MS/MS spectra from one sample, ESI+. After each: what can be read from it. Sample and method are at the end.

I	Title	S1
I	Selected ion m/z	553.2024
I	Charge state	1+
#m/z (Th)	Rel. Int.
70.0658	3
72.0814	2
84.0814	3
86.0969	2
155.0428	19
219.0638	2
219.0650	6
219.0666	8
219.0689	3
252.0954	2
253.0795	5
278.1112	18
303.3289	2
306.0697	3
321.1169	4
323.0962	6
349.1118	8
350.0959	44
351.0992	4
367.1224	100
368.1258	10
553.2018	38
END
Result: Likely formula C24H30N6O8 ([M+Na]+, ion C24H30N6NaO8+). Retention 589 s.
Fragment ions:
553.2018: C24H30N6NaO8+ (precursor)
367.1224: C13H20N4NaO7+
155.0428: C4H8N2NaO3+

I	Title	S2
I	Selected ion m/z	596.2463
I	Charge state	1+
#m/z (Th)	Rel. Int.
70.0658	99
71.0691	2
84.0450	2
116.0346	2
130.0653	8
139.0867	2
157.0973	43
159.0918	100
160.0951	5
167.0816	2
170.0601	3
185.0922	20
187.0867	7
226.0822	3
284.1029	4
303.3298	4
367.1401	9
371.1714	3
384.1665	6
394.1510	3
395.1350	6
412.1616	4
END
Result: Likely formula C28H33N7O8 ([M+H]+, ion C28H34N7O8+). Class: Polypeptides. Retention 710 s.
Fragment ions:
187.0867: C11H11N2O+
185.0922: C8H13N2O3+
159.0918: C10H11N2+
157.0973: C7H13N2O2+
130.0653: C9H8N+
70.0658: C4H8N+

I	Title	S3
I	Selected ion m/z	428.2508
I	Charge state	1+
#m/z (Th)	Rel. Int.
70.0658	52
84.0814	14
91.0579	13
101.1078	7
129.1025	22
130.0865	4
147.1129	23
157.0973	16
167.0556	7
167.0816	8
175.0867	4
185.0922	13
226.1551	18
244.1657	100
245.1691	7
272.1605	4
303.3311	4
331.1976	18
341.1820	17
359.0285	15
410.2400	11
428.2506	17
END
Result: Composition C19H34N5O6+; not identified further. Retention 592 s.
Fragment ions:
428.2506: C19H34N5O6+ (precursor)
410.2400: C19H32N5O5+ loss of H2O
341.1820: C15H25N4O5+ loss of C4H9NO
331.1976: C14H27N4O5+ loss of C5H7NO
244.1657: C11H22N3O3+
226.1551: C11H20N3O2+
185.0922: C8H13N2O3+
175.0867: C10H11N2O+
167.0816: C8H11N2O2+
167.0556: C5H11O6+
157.0973: C7H13N2O2+
147.1129: C6H15N2O2+
130.0865: C6H12NO2+
129.1025: C6H13N2O+
101.1078: C5H13N2+
84.0814: C5H10N+
70.0658: C4H8N+

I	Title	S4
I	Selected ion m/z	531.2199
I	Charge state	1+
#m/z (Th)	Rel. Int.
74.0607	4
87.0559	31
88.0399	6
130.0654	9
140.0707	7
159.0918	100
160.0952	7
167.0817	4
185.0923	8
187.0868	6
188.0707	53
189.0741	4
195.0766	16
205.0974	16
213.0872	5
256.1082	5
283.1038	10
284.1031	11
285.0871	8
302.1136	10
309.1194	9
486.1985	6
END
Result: Likely formula C24H30N6O8 ([M+H]+, ion C24H31N6O8+). Retention 587 s.
Structure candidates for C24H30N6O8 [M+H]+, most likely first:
CC(O)C(NC(=O)C1CCC(=O)N1)C(=O)NC(CC(N)=O)C(=O)NC(Cc1c[nH]c2ccccc12)C(=O)O (in silico), p=0.17
none of these, p=0.83
Fragment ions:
486.1985: C23H28N5O7+ loss of CH3NO
309.1194: C13H17N4O5+
302.1136: C15H16N3O4+
285.0871: C15H13N2O4+
284.1031: C15H14N3O3+
283.1038: C11H15N4O5+
256.1082: C14H14N3O2+
213.0872: C9H13N2O4+
205.0974: C11H13N2O2+
195.0766: C9H11N2O3+
188.0707: C11H10NO2+
187.0868: C11H11N2O+
185.0923: C8H13N2O3+
167.0817: C8H11N2O2+
159.0918: C10H11N2+
140.0707: C7H10NO2+
130.0654: C9H8N+
88.0399: C3H6NO2+
87.0559: C3H7N2O+
74.0607: C3H8NO+

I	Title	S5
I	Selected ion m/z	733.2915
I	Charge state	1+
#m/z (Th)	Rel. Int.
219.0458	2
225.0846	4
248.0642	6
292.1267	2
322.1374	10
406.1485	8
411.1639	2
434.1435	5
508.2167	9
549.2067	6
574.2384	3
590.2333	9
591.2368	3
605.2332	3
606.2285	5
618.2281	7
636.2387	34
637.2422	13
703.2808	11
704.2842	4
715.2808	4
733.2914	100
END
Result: Likely formula C33H42N8O10 ([M+Na]+, ion C33H42N8NaO10+). Retention 707 s.
Structure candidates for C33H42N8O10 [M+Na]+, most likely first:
NC(=O)CC(NC(=O)C1CCC(=O)N1)C(=O)NC(Cc1c[nH]c2ccccc12)C(=O)N1CCCC1C(=O)NC(CO)C(=O)N1CCCC1C(=O)O (in silico), p=0.16
none of these, p=0.84
Fragment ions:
733.2914: C33H42N8NaO10+ (precursor)
636.2387: C28H35N7NaO9+ loss of C5H7NO
618.2281: C28H33N7NaO8+
606.2285: C27H33N7NaO8+

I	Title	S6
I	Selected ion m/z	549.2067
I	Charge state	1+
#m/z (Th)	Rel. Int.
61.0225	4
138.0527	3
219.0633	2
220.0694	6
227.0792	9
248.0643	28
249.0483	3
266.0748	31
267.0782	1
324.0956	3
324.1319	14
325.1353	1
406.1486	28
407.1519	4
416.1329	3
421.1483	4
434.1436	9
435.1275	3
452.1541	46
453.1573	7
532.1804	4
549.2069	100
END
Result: Likely formula C25H30N6O7 ([M+Na]+, ion C25H30N6NaO7+). Retention 695 s.
Structure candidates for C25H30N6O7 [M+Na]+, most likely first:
NC(=O)CC(NC(=O)C1CCC(=O)N1)C(=O)NC(Cc1c[nH]c2ccccc12)C(=O)N1CCCC1C(=O)O (in silico), p=0.16
none of these, p=0.84
Fragment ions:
549.2069: C25H30N6NaO7+ (precursor)
532.1804: C25H27N5NaO7+ loss of NH3
452.1541: C20H23N5NaO6+ loss of C5H7NO
435.1275: C20H20N4NaO6+
434.1436: C20H21N5NaO5+
416.1329: C20H19N5NaO4+
406.1486: C19H21N5NaO4+
220.0694: C8H11N3NaO3+
138.0527: C5H9NNaO2+

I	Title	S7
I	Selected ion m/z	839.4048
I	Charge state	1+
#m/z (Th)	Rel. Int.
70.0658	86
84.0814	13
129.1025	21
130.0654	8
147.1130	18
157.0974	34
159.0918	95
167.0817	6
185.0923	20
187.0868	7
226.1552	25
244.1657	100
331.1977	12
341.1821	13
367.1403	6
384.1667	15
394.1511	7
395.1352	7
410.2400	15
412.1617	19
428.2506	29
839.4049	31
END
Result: Likely formula C39H54N10O11 ([M+H]+, ion C39H55N10O11+). Retention 583 s.
Structure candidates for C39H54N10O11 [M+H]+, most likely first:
NCCCCC(NC(=O)C1CCCN1C(=O)C(CO)NC(=O)C1CCCN1C(=O)C(Cc1c[nH]c2ccccc12)NC(=O)C(CC(N)=O)NC(=O)C1CCC(=O)N1)C(=O)O (in silico), p=0.17
none of these, p=0.83
Fragment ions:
839.4049: C39H55N10O11+ (precursor)
244.1657: C11H22N3O3+
226.1552: C11H20N3O2+
187.0868: C11H11N2O+
185.0923: C8H13N2O3+
167.0817: C8H11N2O2+
159.0918: C10H11N2+
157.0974: C7H13N2O2+
147.1130: C6H15N2O2+
130.0654: C9H8N+
129.1025: C6H13N2O+
84.0814: C5H10N+
70.0658: C4H8N+

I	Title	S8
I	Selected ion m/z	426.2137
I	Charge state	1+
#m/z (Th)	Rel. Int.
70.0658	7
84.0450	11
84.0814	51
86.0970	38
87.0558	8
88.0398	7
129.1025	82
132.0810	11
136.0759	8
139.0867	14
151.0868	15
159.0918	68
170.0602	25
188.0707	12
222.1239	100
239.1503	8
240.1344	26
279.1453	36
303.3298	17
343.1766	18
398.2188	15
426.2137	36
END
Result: Composition C22H28N5O4+; not identified further. Retention 662 s.
Fragment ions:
426.2137: C22H28N5O4+ (precursor)
398.2188: C21H28N5O3+ loss of CO
343.1766: C18H23N4O3+ loss of C4H5NO
279.1453: C13H19N4O3+
240.1344: C11H18N3O3+
239.1503: C11H19N4O2+
222.1239: C11H16N3O2+
188.0707: C11H10NO2+
170.0602: C11H8NO+
159.0918: C10H11N2+
151.0868: C8H11N2O+
139.0867: C7H11N2O+
136.0759: C8H10NO+
132.0810: C9H10N+
129.1025: C6H13N2O+
88.0398: C3H6NO2+
87.0558: C3H7N2O+
86.0970: C5H12N+
84.0814: C5H10N+
84.0450: C4H6NO+
70.0658: C4H8N+

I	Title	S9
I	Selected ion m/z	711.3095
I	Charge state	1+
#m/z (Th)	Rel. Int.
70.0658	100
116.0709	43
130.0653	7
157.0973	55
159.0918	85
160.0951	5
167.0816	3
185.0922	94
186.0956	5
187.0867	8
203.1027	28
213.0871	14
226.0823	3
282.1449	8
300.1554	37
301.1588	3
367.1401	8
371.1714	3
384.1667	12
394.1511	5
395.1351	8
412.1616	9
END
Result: Likely formula C33H42N8O10 ([M+H]+, ion C33H43N8O10+). Retention 697 s.
Structure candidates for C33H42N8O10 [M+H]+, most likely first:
NC(=O)CC(NC(=O)C1CCC(=O)N1)C(=O)NC(Cc1c[nH]c2ccccc12)C(=O)N1CCCC1C(=O)NC(CO)C(=O)N1CCCC1C(=O)O (in silico), p=0.14
none of these, p=0.86
Fragment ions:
282.1449: C13H20N3O4+
213.0871: C9H13N2O4+
203.1027: C8H15N2O4+
187.0867: C11H11N2O+
185.0922: C8H13N2O3+
159.0918: C10H11N2+
157.0973: C7H13N2O2+
130.0653: C9H8N+
116.0709: C5H10NO2+
70.0658: C4H8N+

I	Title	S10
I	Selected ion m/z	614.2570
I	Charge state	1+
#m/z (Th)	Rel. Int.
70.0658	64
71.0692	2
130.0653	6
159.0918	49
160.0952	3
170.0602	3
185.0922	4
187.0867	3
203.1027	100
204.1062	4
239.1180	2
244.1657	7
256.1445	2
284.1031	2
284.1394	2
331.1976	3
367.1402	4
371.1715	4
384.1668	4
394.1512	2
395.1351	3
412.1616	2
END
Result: Likely formula C28H35N7O9 ([M+H]+, ion C28H36N7O9+). Class: Carboxylic acids and derivatives. Retention 587 s.
Structure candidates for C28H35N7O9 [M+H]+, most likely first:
NC(=O)CC(NC(=O)C1CCC(=O)N1)C(=O)NC(Cc1c[nH]c2ccccc12)C(=O)N1CCCC1C(=O)NC(CO)C(=O)O (in silico), p=0.12
none of these, p=0.88
Fragment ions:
244.1657: C11H22N3O3+
203.1027: C8H15N2O4+
185.0922: C8H13N2O3+
159.0918: C10H11N2+
130.0653: C9H8N+
70.0658: C4H8N+

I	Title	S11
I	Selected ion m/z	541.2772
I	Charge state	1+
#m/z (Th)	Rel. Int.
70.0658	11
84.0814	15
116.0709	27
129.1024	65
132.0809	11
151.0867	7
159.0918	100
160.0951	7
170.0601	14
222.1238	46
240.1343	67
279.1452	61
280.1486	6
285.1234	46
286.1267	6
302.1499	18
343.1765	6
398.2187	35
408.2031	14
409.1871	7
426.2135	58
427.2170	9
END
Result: Likely formula C27H36N6O6 ([M+H]+, ion C27H37N6O6+). Retention 658 s.
Fragment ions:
426.2135: C22H28N5O4+
409.1871: C22H25N4O4+
408.2031: C22H26N5O3+
398.2187: C21H28N5O3+
343.1765: C18H23N4O3+
279.1452: C13H19N4O3+
240.1343: C11H18N3O3+
222.1238: C11H16N3O2+
170.0601: C11H8NO+
159.0918: C10H11N2+
151.0867: C8H11N2O+
132.0809: C9H10N+
129.1024: C6H13N2O+
116.0709: C5H10NO2+
84.0814: C5H10N+
70.0658: C4H8N+

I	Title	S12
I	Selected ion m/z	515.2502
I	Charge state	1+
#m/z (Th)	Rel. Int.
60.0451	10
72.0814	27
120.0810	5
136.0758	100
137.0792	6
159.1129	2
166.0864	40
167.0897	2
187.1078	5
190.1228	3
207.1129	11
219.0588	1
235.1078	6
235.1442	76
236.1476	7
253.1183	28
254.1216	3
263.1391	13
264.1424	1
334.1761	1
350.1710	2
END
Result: Composition C26H35N4O7+; not identified further. Retention 685 s.
Fragment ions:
263.1391: C14H19N2O3+
253.1183: C12H17N2O4+
235.1442: C13H19N2O2+
235.1078: C12H15N2O3+
207.1129: C11H15N2O2+
187.1078: C8H15N2O3+
166.0864: C9H12NO2+
136.0758: C8H10NO+
120.0810: C8H10N+
72.0814: C4H10N+
60.0451: C2H6NO+

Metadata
Species: Vipera
Instrument: Q Exactive HF
Preparation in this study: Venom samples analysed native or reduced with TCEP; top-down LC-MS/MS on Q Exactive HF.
Treatment: native (not reduced)
Material: venom
Study: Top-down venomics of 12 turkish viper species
Keywords: Venom, Top-down proteomics, Top-down venomics
